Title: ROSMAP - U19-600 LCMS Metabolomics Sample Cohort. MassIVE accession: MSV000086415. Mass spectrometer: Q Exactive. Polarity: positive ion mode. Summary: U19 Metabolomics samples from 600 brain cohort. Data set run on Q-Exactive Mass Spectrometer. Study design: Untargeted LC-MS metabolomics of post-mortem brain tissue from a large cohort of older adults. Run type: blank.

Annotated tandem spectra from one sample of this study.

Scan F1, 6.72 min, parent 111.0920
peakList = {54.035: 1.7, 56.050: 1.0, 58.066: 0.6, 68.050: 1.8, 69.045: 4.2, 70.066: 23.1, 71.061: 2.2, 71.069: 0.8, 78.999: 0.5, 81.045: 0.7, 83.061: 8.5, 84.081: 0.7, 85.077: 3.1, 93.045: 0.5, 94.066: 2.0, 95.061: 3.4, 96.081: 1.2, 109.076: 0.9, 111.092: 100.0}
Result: Fragment formulas: 83.061 C4H7N2+, 70.066 C4H8N+, 69.045 C3H5N2+. Composition C6H11N2+; not identified further. Estimated probability 1.00.

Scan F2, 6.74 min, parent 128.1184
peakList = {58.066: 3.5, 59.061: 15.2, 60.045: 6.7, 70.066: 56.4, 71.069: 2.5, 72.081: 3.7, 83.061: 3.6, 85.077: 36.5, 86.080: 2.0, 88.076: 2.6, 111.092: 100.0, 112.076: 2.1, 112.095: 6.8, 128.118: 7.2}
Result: Fragment formulas: 111.092 C6H11N2+, 85.077 C4H9N2+, 70.066 C4H8N+, 59.061 C2H7N2+. Composition C6H14N3+; not identified further. Estimated probability 1.00.
Possible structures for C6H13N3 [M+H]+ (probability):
  2-(2-methyl-4,5-dihydroimidazol-1-yl)ethanamine, CC1=NCCN1CCN, p=0.10
  not listed, p=0.90

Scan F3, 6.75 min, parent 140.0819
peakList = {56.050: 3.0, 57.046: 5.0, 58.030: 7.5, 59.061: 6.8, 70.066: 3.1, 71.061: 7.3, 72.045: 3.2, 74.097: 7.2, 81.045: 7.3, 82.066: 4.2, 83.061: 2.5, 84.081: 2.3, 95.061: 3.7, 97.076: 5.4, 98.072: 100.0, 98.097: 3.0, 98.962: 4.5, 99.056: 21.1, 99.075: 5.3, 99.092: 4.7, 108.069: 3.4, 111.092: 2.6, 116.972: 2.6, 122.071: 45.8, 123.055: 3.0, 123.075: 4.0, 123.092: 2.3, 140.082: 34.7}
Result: C6H10N3O+; most likely C6H9N3O as [M+H]+. No structure assigned. Class: Organonitrogen compounds. Estimated probability 0.95.

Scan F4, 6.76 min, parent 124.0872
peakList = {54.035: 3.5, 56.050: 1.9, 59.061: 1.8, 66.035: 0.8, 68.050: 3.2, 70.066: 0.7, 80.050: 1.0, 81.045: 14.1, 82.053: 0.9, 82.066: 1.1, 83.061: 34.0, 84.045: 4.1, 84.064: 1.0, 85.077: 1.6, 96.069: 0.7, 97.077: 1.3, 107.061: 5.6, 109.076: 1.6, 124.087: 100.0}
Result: Fragment formulas: 107.061 C6H7N2+, 83.061 C4H7N2+, 81.045 C4H5N2+, 54.035 C3H4N+. Composition C6H10N3+; not identified further. Estimated probability 1.00.

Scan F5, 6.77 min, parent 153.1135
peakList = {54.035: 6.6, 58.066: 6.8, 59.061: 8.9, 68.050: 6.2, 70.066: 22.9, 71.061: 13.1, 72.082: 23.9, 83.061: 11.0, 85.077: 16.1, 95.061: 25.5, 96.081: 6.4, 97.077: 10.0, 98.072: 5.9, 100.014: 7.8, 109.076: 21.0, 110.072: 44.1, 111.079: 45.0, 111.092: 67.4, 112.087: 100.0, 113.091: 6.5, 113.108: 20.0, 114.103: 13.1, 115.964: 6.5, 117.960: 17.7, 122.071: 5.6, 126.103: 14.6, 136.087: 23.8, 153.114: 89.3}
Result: Fragments: 112.087 C5H10N3+, 111.092 C6H11N2+, 110.072 C5H8N3+, 95.061 C5H7N2+. Composition C7H13N4+; not identified further. Estimated probability 1.00.

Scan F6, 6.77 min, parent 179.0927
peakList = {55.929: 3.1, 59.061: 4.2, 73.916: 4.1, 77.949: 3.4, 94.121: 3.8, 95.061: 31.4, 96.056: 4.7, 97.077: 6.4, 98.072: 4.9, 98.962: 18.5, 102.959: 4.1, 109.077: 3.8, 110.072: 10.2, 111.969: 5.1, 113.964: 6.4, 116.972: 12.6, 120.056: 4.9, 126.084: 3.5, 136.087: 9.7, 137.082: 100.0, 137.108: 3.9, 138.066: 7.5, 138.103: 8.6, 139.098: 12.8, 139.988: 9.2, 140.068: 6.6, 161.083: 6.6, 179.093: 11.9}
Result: Assigned ions: 137.082 C6H9N4+, 95.061 C5H7N2+. C8H11N4O+; most likely C8H10N4O as [M+H]+. No structure assigned. Estimated probability 0.93.

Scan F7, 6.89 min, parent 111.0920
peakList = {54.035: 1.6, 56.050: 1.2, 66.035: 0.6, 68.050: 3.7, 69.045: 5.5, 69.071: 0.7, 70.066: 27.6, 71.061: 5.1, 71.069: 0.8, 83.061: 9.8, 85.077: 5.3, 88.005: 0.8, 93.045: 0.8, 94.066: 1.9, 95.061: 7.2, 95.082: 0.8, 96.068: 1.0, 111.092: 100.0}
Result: Composition C6H11N2+; not identified further. Estimated probability 1.00.

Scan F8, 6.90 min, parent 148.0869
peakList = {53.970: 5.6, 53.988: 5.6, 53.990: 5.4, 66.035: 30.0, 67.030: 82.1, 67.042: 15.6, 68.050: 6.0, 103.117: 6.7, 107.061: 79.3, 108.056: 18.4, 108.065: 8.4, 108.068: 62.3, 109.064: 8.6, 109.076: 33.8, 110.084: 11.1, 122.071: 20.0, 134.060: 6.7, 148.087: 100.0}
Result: Composition C8H10N3+; not identified further. Estimated probability 0.94.

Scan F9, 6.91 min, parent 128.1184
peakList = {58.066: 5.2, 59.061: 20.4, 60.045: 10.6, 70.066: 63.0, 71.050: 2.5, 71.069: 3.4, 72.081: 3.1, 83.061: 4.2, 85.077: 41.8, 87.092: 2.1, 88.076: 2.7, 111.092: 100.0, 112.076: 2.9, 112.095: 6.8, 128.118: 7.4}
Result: Composition C6H14N3+; not identified further. Estimated probability 1.00.
Possible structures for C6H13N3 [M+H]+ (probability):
  2-(2-methyl-4,5-dihydroimidazol-1-yl)ethanamine, CC1=NCCN1CCN, p=0.10
  not listed, p=0.90

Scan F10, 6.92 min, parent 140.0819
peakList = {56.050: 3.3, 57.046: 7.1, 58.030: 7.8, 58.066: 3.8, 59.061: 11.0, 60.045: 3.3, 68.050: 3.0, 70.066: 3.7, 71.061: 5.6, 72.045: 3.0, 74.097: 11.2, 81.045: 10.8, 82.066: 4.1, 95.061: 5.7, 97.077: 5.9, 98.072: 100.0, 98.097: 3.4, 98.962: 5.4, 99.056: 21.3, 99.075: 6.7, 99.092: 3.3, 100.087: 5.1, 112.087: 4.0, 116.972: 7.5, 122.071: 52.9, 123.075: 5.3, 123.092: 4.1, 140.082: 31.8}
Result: Fragments: 122.071 C6H8N3+, 98.072 C4H8N3+. C6H10N3O+; most likely C6H9N3O as [M+H]+. No structure assigned. Class: Organonitrogen compounds. Estimated probability 0.95.

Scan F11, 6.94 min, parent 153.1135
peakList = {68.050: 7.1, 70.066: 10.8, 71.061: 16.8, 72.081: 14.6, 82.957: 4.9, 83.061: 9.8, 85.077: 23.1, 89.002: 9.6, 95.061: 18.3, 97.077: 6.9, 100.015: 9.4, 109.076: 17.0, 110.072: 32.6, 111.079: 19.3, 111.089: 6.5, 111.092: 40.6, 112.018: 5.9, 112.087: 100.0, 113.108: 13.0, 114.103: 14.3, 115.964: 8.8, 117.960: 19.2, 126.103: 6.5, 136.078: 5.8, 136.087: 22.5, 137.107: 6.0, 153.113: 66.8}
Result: Composition C7H13N4+; not identified further. Estimated probability 1.00.

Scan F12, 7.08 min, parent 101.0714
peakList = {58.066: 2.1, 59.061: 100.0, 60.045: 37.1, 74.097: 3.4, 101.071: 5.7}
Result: Composition C4H9N2O+; not identified further. Class: Carboxylic acids and derivatives. Estimated probability 1.00.
